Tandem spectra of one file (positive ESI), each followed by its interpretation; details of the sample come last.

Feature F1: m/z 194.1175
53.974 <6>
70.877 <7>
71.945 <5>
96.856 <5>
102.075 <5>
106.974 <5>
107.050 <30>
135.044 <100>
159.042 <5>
Ion formula C11H16NO2+; adduct and structure open. Confidence 0.98. RT = 215 s.
Annotated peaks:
107.050 = C7H7O+
135.044 = C8H7O2+

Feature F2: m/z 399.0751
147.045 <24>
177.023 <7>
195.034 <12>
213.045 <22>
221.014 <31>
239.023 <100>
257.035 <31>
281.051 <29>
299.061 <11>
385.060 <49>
No annotation. RT = 421 s

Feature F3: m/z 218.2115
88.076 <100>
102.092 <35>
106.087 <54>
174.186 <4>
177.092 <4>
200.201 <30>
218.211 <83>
Ion formula C12H28NO2+; adduct and structure open. Confidence 1.00. RT = 485 s.
Annotated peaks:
174.186 = C10H24NO+
200.201 = C12H26NO+
218.211 = precursor

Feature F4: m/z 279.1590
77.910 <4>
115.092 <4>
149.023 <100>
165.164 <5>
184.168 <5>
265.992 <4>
C16H23O4+; most likely C16H22O4 as [M+H]+. No structure assigned. Likely class: Benzene and substituted derivatives. Confidence 0.96. RT = 61 s.
Annotated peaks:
149.023 = C8H5O3+
165.164 = C12H21+
Possible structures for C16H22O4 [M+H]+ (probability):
Dibutyl phthalate, CCCCOC(=O)c1ccccc1C(=O)OCCCC (0.27)
Octyl hydrogen phthalate, CCCCCCCCOC(=O)c1ccccc1C(=O)O (0.06)
Diisobutyl phthalate, CC(C)COC(=O)c1ccccc1C(=O)OCC(C)C (0.05)
none of these (0.62)

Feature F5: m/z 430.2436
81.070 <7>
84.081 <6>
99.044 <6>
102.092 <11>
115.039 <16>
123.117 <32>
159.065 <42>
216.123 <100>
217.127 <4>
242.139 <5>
Ion formula C21H36NO8+; adduct and structure open. Likely class: Carboxylic acids and derivatives. Confidence 0.99. RT = 430 s.
Annotated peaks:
81.070 = C6H9+
84.081 = C5H10N+
99.044 = C5H7O2+
102.092 = C5H12NO+
115.039 = C5H7O3+
123.117 = C9H15+
159.065 = C7H11O4+
216.123 = C10H18NO4+
242.139 = C12H20NO4+

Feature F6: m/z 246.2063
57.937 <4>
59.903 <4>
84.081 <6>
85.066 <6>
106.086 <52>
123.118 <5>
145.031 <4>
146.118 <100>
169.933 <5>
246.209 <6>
C13H28NO3+; most likely C13H27NO3 as [M+H]+. No structure assigned. Confidence 0.97. RT = 250 s.
Annotated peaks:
84.081 = C5H10N+
85.066 = C5H9O+
106.086 = C4H12NO2+
123.118 = C9H15+
146.118 = C7H16NO2+
246.209 = precursor
Possible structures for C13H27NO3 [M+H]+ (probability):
CC1(C)CC(O)CC(C)(C)N1CCOCCO (in silico) (0.17)
CC(C)(O)CON1C(C)(C)CC(O)CC1(C)C (0.09)
none of these (0.74)

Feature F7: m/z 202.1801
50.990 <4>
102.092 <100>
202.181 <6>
Ion formula C11H24NO2+; adduct and structure open. Confidence 0.99. RT = 110 s.
Annotated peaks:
102.092 = C5H12NO+
202.181 = precursor

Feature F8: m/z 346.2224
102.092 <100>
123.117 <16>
C17H32NO6+; most likely C17H31NO6 as [M+H]+. No structure assigned. Confidence 0.97. RT = 306 s.
Annotated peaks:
102.092 = C5H12NO+
123.117 = C9H15+
Possible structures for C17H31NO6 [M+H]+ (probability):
CC1(C)CC(OC(=O)CCC(=O)OCCO)CC(C)(C)N1CCO (in silico) (0.16)
CC1(C)CC(OCCOC(=O)CCC(=O)O)CC(C)(C)N1CCO (in silico) (0.05)
none of these (0.79)

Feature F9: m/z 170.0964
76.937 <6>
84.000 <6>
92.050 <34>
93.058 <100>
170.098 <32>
Ion formula C12H12N+; adduct and structure open. Likely class: Benzene and substituted derivatives. Confidence 1.00. RT = 290 s.
Annotated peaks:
92.050 = C6H6N+
93.058 = C6H7N+•
170.098 = precursor

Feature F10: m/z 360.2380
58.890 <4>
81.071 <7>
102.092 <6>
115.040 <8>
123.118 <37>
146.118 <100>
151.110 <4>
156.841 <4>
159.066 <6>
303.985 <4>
C18H34NO6+; most likely C18H33NO6 as [M+H]+. No structure assigned. Confidence 0.94. RT = 374 s.
Annotated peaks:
81.071 = C6H9+
102.092 = C5H12NO+
115.040 = C5H7O3+
123.118 = C9H15+
146.118 = C7H16NO2+
159.066 = C7H11O4+
Possible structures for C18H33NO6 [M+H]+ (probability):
COC(=O)CCC(=O)OC1CC(C)(C)N(OCC(C)(C)O)C(C)(C)C1 (0.04)
CC(C)(O)CON1C(C)(C)CC(OC(=O)CCCC(=O)O)CC1(C)C (0.03)
CC1(C)CC(O)CC(C)(C)N1CCOCCOC(=O)CCCC(=O)O (in silico) (0.03)
none of these (0.90)

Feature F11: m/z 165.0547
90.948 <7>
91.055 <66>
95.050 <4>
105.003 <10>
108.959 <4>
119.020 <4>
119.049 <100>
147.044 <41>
Ion formula C9H9O3+; adduct and structure open. Likely class: Cinnamic acids and derivatives. Confidence 1.00. RT = 446 s.
Annotated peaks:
91.055 = C7H7+
95.050 = C6H7O+
119.049 = C8H7O+
147.044 = C9H7O2+

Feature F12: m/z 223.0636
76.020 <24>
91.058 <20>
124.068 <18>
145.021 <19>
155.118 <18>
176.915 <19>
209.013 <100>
Unassigned. RT = 110 s

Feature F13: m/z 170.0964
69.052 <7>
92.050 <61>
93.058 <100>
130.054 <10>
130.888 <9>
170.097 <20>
Ion formula C12H12N+; adduct and structure open. Likely class: Benzene and substituted derivatives. Confidence 1.00. RT = 47 s.
Annotated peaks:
92.050 = C6H6N+
93.058 = C6H7N+•
170.097 = precursor

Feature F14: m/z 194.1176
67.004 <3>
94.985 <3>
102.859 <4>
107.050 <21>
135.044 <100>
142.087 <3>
Ion formula C11H16NO2+; adduct and structure open. Confidence 0.99. RT = 49 s.
Annotated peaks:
107.050 = C7H7O+
135.044 = C8H7O2+

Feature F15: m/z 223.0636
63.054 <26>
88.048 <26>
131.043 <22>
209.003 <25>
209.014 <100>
Unassigned. RT = 255 s

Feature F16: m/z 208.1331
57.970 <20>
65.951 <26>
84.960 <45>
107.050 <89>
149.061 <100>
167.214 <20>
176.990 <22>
Ion formula C12H18NO2+; adduct and structure open. Confidence 0.96. RT = 261 s.
Annotated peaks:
107.050 = C7H7O+
149.061 = C9H9O2+

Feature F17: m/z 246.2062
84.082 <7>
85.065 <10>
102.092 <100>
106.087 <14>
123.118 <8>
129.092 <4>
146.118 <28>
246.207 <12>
C13H28NO3+; most likely C13H27NO3 as [M+H]+. No structure assigned. Confidence 0.97. RT = 46 s.
Annotated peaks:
84.082 = C5H10N+
85.065 = C5H9O+
102.092 = C5H12NO+
106.087 = C4H12NO2+
123.118 = C9H15+
146.118 = C7H16NO2+
246.207 = precursor
Possible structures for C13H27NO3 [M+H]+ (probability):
CC1(C)CC(O)CC(C)(C)N1CCOCCO (in silico) (0.18)
CC1(C)CC(OCCO)CC(C)(C)N1CCO (0.05)
CC(C)(O)CON1C(C)(C)CC(O)CC1(C)C (0.03)
none of these (0.74)

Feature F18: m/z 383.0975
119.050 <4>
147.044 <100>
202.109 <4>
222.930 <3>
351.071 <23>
Best ion formula, uncertain: C17H19O10+. Confidence 0.51. RT = 446 s.
Annotated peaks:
119.050 = C8H7O+
147.044 = C9H7O2+
351.071 = C16H15O9+

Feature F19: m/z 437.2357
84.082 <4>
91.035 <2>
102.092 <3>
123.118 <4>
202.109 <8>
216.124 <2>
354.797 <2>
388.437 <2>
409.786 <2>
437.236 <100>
Not annotated. RT = 442 s

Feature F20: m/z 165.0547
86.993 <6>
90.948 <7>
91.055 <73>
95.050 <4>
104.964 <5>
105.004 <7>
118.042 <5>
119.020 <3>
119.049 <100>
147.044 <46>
Ion formula C9H9O3+; adduct and structure open. Confidence 1.00. RT = 418 s.
Annotated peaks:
91.055 = C7H7+
119.049 = C8H7O+
147.044 = C9H7O2+

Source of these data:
Acquired on: Thermo Fusion
Material: metabolite standards
Run type: standard
Dataset: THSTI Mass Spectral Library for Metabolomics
